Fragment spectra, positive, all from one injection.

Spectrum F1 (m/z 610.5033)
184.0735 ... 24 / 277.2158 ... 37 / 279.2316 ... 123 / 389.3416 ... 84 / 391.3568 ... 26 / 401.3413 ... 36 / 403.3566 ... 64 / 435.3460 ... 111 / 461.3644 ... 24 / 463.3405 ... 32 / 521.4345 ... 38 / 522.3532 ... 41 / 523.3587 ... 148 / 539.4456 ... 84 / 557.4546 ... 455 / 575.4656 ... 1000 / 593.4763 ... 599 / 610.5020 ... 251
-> Likely formula C36H64O6 ([M+NH4]+, ion C36H68NO6+). Eluted at 1.8 min.
Peak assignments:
- 610.5020 C36H68NO6+ (precursor)
- 593.4763 C36H65O6+ loss of NH3
- 575.4656 C36H63O5+ loss of H2O + NH3
- 557.4546 C36H61O4+ loss of 2 H2O + NH3
- 539.4456 C36H59O3+ loss of H9NO3
- 435.3460 C27H47O4+
- 403.3566 C27H47O2+
- 389.3416 C26H45O2+
- 279.2316 C18H31O2+

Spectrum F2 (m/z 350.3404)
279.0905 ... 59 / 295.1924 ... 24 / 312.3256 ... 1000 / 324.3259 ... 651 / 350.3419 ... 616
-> The ion is best explained as C23H44NO+. Eluted at 4.4 min.
Peak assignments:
- 350.3419 C23H44NO+ (precursor)
- 324.3259 C21H42NO+ loss of C2H2
- 312.3256 C20H42NO+ loss of C3H2

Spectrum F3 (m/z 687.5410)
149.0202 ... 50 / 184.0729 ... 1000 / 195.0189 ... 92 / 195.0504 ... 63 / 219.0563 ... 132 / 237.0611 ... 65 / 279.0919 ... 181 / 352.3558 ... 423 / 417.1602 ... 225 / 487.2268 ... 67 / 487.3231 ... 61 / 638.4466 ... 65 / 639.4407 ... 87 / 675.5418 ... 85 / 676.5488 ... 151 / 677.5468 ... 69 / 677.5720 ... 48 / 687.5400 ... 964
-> Lipid: SM 33:2;O2 (C38H75N2O6P, [M+H]+). Eluted at 5.2 min.
Peak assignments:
- 687.5400 C38H76N2O6P+ (precursor)
- 352.3558 C23H46NO+
- 184.0729 C5H15NO4P+

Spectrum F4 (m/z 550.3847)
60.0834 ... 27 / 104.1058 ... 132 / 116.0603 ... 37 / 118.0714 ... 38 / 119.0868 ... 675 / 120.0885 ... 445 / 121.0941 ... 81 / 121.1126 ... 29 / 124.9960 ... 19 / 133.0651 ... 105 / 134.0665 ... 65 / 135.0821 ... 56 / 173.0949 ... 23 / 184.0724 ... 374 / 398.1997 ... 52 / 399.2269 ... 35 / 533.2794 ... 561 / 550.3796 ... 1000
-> [M+H]+ of LPC 20:1, C28H56NO7P (rule-based lipid annotation). The chain is known only by its carbons and double bonds. Eluted at 2.6 min.
Peak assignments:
- 550.3796 C28H57NO7P+ (precursor)
- 184.0724 C5H15NO4P+
- 133.0651 C9H9O+
- 104.1058 C5H14NO+

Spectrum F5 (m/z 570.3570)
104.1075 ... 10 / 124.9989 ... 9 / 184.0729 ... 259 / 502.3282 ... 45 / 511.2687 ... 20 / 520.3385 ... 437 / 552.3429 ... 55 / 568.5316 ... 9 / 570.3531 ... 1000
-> Fragments are those of a lysophosphatidylcholine. Mass fits LPC 22:5, C30H52NO7P, as [M+H]+. Eluted at 1.5 min.
Peak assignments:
- 570.3531 C30H53NO7P+ (precursor)
- 552.3429 C30H51NO6P+ loss of H2O
- 520.3385 C26H51NO7P+ loss of C4H2
- 502.3282 C26H49NO6P+ loss of C4H4O
- 184.0729 C5H15NO4P+

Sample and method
Source: Homo sapiens
Run details: material: plasma
Data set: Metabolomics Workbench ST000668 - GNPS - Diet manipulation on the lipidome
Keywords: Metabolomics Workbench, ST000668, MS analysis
